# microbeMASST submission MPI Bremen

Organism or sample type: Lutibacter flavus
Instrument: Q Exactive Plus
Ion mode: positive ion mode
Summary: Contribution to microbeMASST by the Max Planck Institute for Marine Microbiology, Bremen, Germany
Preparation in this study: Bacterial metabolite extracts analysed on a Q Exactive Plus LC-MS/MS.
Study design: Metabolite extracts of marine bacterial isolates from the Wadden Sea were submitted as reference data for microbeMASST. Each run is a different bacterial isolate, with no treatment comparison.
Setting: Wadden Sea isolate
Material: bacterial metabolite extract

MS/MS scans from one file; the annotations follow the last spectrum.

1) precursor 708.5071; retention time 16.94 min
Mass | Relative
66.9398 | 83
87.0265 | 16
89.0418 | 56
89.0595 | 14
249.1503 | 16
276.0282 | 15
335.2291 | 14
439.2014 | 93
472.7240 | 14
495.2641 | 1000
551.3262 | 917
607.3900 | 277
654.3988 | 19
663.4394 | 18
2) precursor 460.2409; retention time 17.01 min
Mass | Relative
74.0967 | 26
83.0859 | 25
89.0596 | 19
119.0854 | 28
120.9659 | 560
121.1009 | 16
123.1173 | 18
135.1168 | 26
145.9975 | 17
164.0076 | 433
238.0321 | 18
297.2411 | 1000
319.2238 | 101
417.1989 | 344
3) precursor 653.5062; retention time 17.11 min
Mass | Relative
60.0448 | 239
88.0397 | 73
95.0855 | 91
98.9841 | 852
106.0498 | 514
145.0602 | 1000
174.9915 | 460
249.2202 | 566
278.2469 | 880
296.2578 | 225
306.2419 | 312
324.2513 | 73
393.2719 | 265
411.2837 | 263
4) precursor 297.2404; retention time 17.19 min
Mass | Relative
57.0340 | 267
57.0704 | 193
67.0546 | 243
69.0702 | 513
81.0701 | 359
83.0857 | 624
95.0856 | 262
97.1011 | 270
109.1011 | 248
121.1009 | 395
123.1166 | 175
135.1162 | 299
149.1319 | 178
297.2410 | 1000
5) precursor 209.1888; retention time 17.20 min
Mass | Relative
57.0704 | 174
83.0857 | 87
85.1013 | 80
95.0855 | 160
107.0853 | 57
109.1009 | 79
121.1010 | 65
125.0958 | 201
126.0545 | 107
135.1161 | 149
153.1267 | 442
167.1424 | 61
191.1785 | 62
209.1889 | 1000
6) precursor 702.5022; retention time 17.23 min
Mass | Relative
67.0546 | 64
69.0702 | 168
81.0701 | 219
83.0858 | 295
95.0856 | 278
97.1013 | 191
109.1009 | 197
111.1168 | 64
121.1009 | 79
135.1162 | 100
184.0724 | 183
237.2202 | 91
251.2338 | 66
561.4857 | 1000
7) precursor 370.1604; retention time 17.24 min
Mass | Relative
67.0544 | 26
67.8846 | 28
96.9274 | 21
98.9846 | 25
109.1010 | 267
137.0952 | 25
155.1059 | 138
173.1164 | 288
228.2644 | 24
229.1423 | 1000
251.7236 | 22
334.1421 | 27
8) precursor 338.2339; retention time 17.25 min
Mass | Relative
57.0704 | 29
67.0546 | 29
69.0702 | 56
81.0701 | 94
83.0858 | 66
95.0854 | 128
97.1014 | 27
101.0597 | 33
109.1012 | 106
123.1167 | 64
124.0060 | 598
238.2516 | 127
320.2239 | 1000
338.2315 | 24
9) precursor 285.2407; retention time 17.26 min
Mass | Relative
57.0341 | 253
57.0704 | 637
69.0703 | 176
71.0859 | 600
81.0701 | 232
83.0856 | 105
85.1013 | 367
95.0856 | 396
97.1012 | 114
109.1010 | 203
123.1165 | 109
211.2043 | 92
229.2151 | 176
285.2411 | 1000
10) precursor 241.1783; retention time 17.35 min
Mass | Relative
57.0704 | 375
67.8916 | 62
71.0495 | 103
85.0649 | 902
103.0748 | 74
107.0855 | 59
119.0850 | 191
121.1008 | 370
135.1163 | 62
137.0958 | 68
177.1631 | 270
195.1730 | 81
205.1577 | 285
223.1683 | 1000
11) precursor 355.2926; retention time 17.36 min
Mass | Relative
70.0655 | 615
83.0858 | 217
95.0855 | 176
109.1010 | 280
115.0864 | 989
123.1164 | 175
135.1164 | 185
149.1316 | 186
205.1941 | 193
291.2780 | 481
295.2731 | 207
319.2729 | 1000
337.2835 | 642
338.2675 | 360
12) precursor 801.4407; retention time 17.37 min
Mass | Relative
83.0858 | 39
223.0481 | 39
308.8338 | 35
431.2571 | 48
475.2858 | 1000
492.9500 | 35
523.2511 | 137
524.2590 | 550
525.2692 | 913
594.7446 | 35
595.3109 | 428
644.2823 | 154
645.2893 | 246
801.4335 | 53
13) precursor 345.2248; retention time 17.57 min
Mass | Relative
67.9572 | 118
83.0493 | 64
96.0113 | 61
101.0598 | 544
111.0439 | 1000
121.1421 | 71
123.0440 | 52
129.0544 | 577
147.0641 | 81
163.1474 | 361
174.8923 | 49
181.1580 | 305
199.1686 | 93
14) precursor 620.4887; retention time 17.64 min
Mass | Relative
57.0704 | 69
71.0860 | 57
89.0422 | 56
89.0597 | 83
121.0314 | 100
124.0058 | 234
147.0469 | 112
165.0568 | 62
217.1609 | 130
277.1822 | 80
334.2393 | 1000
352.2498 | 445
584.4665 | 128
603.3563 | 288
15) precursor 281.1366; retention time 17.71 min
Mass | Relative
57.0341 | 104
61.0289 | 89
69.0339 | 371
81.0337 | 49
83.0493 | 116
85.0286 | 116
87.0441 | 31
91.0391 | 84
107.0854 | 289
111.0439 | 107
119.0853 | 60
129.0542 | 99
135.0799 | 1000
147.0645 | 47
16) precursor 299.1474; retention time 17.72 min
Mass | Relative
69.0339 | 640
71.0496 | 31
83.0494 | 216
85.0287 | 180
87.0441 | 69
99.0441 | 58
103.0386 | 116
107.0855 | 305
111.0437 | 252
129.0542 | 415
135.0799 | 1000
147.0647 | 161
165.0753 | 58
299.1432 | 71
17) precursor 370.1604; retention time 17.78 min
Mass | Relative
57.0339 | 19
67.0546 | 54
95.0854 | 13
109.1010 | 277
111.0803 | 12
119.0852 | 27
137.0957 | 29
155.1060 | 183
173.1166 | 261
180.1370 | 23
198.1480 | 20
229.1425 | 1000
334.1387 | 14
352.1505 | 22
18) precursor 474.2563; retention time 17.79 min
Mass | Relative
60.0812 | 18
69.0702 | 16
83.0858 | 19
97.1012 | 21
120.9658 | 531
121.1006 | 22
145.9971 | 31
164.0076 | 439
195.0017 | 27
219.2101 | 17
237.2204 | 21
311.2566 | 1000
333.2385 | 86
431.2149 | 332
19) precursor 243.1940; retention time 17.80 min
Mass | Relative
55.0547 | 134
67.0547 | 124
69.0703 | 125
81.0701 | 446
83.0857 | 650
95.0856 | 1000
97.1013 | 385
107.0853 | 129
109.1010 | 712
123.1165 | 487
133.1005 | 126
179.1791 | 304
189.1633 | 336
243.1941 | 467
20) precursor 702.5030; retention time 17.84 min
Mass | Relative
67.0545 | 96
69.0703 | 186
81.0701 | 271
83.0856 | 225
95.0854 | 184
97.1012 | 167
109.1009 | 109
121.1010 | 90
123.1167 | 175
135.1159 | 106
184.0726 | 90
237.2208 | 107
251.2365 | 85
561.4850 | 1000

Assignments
1 (708.5071): No annotation.
2 (460.2409): Lipid LPE 15:1 (C20H40NO7P, [M+Na]+); chains and positions are not fixed.
Peaks:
- 417.1989 C18H35NaO7P+ (C2H5N lost)
- 319.2238 C18H32NaO3+
- 297.2411 C18H33O3+
- 164.0076 C2H8NNaO4P+
3 (653.5062): Ion C37H69N2O7+, likely [M+H]+ of C37H68N2O7; structure open. Class: Carboxylic acids and derivatives. (p = 0.96).
Peaks:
- 411.2837 C22H39N2O5+
- 306.2419 C19H32NO2+
- 296.2578 C18H34NO2+
- 278.2469 C18H32NO+
- 249.2202 C17H29O+
- 145.0602 C5H9N2O3+
- 106.0498 C3H8NO3+
- 95.0855 C7H11+
- 88.0397 C3H6NO2+
- 60.0448 C2H6NO+
4 (297.2404): Composition C18H33O3+; not identified further. Class: Glycerolipids. (p = 1.00).
Peaks:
- 297.2410 C18H33O3+ (precursor)
- 149.1319 C11H17+
- 135.1162 C10H15+
- 123.1166 C9H15+
- 121.1009 C9H13+
- 109.1011 C8H13+
- 97.1011 C7H13+
- 95.0856 C7H11+
- 83.0857 C6H11+
- 81.0701 C6H9+
- 69.0702 C5H9+
- 67.0546 C5H7+
- 57.0704 C4H9+
- 57.0340 C3H5O+
5 (209.1888): Composition C14H25O+; not identified further. (p = 1.00).
Peaks:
- 209.1889 C14H25O+ (precursor)
- 191.1785 C14H23+ (H2O lost)
- 167.1424 C11H19O+ (C3H6 lost)
- 153.1267 C10H17O+ (C4H8 lost)
- 135.1161 C10H15+ (C4H10O lost)
- 125.0958 C8H13O+ (C6H12 lost)
- 121.1010 C9H13+ (C5H12O lost)
- 109.1009 C8H13+
- 107.0853 C8H11+
- 95.0855 C7H11+
- 85.1013 C6H13+
- 83.0857 C6H11+
- 57.0704 C4H9+
Candidates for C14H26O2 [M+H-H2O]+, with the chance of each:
- 2,4,7,9-Tetramethyl-5-decyne-4,7-diol, CC(C)CC(C)(O)C#CC(C)(O)CC(C)C (30%)
- other (70%)
6 (702.5022): Composition C38H73NO8P+; not identified further. Class: Glycerophospholipids.
Peaks:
- 561.4857 C36H65O4+
- 237.2202 C16H29O+
- 184.0724 C5H15NO4P+
- 135.1162 C10H15+
- 121.1009 C9H13+
- 111.1168 C8H15+
- 109.1009 C8H13+
- 97.1013 C7H13+
- 95.0856 C7H11+
- 83.0858 C6H11+
- 81.0701 C6H9+
- 69.0702 C5H9+
- 67.0546 C5H7+
7 (370.1604): Composition C14H29NO8P+; not identified further. Class: Glycerophospholipids. (p = 0.99).
Peaks:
- 229.1423 C12H21O4+
- 173.1164 C9H17O3+
- 155.1059 C9H15O2+
- 109.1010 C8H13+
8 (338.2339): Ion C16H36NO4S+, likely [M+H]+ of C16H35NO4S; structure open. Class: Organic sulfonic acids and derivatives.
Peaks:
- 338.2315 C16H36NO4S+ (precursor)
- 320.2239 C16H34NO3S+ (H2O lost)
- 238.2516 C16H32N+ (H4O4S lost)
- 124.0060 C2H6NO3S+
- 123.1167 C9H15+
- 109.1012 C8H13+
- 95.0854 C7H11+
- 83.0858 C6H11+
- 81.0701 C6H9+
- 69.0702 C5H9+
Candidates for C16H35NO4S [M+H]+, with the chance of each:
- CCCCCCCCCCCCCC(O)C(N)CS(=O)(=O)O (in silico) (14%)
- CCCCCCCCCCCCC(O)CC(N)CS(=O)(=O)O (in silico) (4%)
- other (82%)
9 (285.2407): C17H34O4, seen as [M+H-H2O]+: MG 14:0. Compound class: monoacylglycerol.
Peaks:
- 285.2411 C17H33O3+ (precursor)
- 229.2151 C14H29O2+ (C3H4O lost)
- 211.2043 C14H27O+ (C3H6O2 lost)
- 123.1165 C9H15+
- 109.1010 C8H13+
- 97.1012 C7H13+
- 95.0856 C7H11+
- 85.1013 C6H13+
- 83.0856 C6H11+
- 81.0701 C6H9+
- 71.0859 C5H11+
- 69.0703 C5H9+
- 57.0704 C4H9+
- 57.0341 C3H5O+
10 (241.1783): Composition C14H25O3+; not identified further. (p = 1.00).
Peaks:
- 223.1683 C14H23O2+ (H2O lost)
- 205.1577 C14H21O+ (2 H2O lost)
- 195.1730 C13H23O+ (CH2O2 lost)
- 177.1631 C13H21+ (CH2O2 + H2O lost)
- 137.0958 C9H13O+
- 135.1163 C10H15+
- 121.1008 C9H13+
- 119.0850 C9H11+
- 107.0855 C8H11+
- 103.0748 C5H11O2+
- 85.0649 C5H9O+
- 71.0495 C4H7O+
- 57.0704 C4H9+
11 (355.2926): Ion C20H39N2O3+, likely [M+H]+ of C20H38N2O3; structure open.
Peaks:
- 338.2675 C20H36NO3+ (NH3 lost)
- 337.2835 C20H37N2O2+ (H2O lost)
- 319.2729 C20H35N2O+ (2 H2O lost)
- 295.2731 C18H35N2O+ (C2H4O2 lost)
- 291.2780 C19H35N2+ (CH2O2 + H2O lost)
- 205.1941 C15H25+
- 149.1316 C11H17+
- 135.1164 C10H15+
- 123.1164 C9H15+
- 115.0864 C5H11N2O+
- 109.1010 C8H13+
- 95.0855 C7H11+
- 83.0858 C6H11+
- 70.0655 C4H8N+
12 (801.4407): No confident match or formula.
13 (345.2248): Ion C18H33O6+, likely [M+H]+ of C18H32O6; structure open. Class: Fatty Acyls.
Peaks:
- 199.1686 C12H23O2+
- 181.1580 C12H21O+
- 163.1474 C12H19+
- 147.0641 C6H11O4+
- 129.0544 C6H9O3+
- 123.0440 C7H7O2+
- 111.0439 C6H7O2+
- 101.0598 C5H9O2+
- 83.0493 C5H7O+
Candidates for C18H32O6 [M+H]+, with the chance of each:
- O=C(O)CCCCCCCCCCCOC(=O)CCCCC(=O)O (in silico) (12%)
- CCCCCCCCCC(CC(=O)O)OC(=O)CCCCC(=O)O (in silico) (3%)
- other (85%)
14 (620.4887): Ion C34H70NO6S+, likely [M+H]+ of C34H69NO6S; structure open. Class: Fatty Acyls.
Peaks:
- 352.2498 C17H38NO4S+
- 334.2393 C17H36NO3S+
- 277.1822 C14H29O3S+
- 217.1609 C12H25OS+
- 147.0469 C6H11O2S+
- 124.0058 C2H6NO3S+
- 121.0314 C4H9O2S+
- 89.0422 C4H9S+
- 71.0860 C5H11+
- 57.0704 C4H9+
Candidates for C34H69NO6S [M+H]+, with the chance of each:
- Sulfobacin A, CC(C)CCCCCCCCCCCC(O)CC(=O)NC(CS(=O)(=O)O)C(O)CCCCCCCCCCCC(C)C (54%)
- CCCCCCCCCCCCCCCC(O)C(=O)NC(CS(=O)(=O)O)C(O)CCCCCCCCCCCCCC (9%)
- other (37%)
15 (281.1366): Composition C15H21O5+; not identified further. (p = 1.00).
Peaks:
- 147.0645 C6H11O4+
- 135.0799 C9H11O+
- 129.0542 C6H9O3+
- 119.0853 C9H11+
- 111.0439 C6H7O2+
- 107.0854 C8H11+
- 91.0391 C3H7O3+
- 85.0286 C4H5O2+
- 83.0493 C5H7O+
- 81.0337 C5H5O+
- 69.0339 C4H5O+
- 61.0289 C2H5O2+
- 57.0341 C3H5O+
Candidates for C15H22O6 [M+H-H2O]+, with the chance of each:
- Cc1ccc(C2OC(CO)C(O)C(C(O)CO)O2)cc1C (27%)
- Cc1ccc(C2OCC(O)C(C(O)C(O)CO)O2)cc1C (9%)
- Cc1ccc(C2OCC(O)C(C(O)C(O)CO)O2)c(C)c1 (7%)
- other (57%)
16 (299.1474): Ion C15H23O6+, likely [M+H]+ of C15H22O6; structure open.
Peaks:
- 165.0753 C6H13O5+
- 147.0647 C6H11O4+
- 135.0799 C9H11O+
- 129.0542 C6H9O3+
- 111.0437 C6H7O2+
- 107.0855 C8H11+
- 103.0386 C4H7O3+
- 99.0441 C5H7O2+
- 87.0441 C4H7O2+
- 85.0287 C4H5O2+
- 83.0494 C5H7O+
- 69.0339 C4H5O+
Candidates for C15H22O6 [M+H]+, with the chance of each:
- Cc1ccc(C2OCC(O)C(C(O)C(O)CO)O2)cc1C (14%)
- Cc1ccc(C2OC(CO)C(O)C(C(O)CO)O2)cc1C (11%)
- Cc1ccc(C2OCC(O)C(C(O)C(O)CO)O2)c(C)c1 (5%)
- other (70%)
17 (370.1604): Composition C14H29NO8P+; not identified further. Class: Glycerophospholipids. (p = 0.99).
Peaks:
- 229.1425 C12H21O4+
- 173.1166 C9H17O3+
- 155.1060 C9H15O2+
- 109.1010 C8H13+
- 67.0546 C5H7+
18 (474.2563): Ion C21H42NNaO7P+, likely [M+Na]+ of C21H42NO7P; structure open. Class: Glycerophospholipids.
Peaks:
- 431.2149 C19H37NaO7P+ (C2H5N lost)
- 333.2385 C19H34NaO3+
- 311.2566 C19H35O3+
- 164.0076 C2H8NNaO4P+
19 (243.1940): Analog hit: Brassylic acid | O=C(O)CCCCCCCCCCCC(=O)O | [M+H-H2O]+ | delta +16.0313 | +CH4. Ion formula C14H27O3+. Treat the relationship as a lead only.
Peaks:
- 243.1941 C14H27O3+ (precursor)
- 189.1633 C14H21+ (3 H2O lost)
- 179.1791 C13H23+ (CH2O2 + H2O lost)
- 133.1005 C10H13+
- 123.1165 C9H15+
- 109.1010 C8H13+
- 107.0853 C8H11+
- 97.1013 C7H13+
- 95.0856 C7H11+
- 83.0857 C6H11+
- 81.0701 C6H9+
20 (702.5030): Composition C38H73NO8P+; not identified further. Class: Glycerophospholipids. (p = 1.00).
Peaks:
- 561.4850 C36H65O4+
- 251.2365 C17H31O+
- 237.2208 C16H29O+
- 184.0726 C5H15NO4P+
- 135.1159 C10H15+
- 123.1167 C9H15+
- 121.1010 C9H13+
- 109.1009 C8H13+
- 97.1012 C7H13+
- 95.0854 C7H11+
- 83.0856 C6H11+
- 81.0701 C6H9+
- 69.0703 C5H9+
- 67.0545 C5H7+
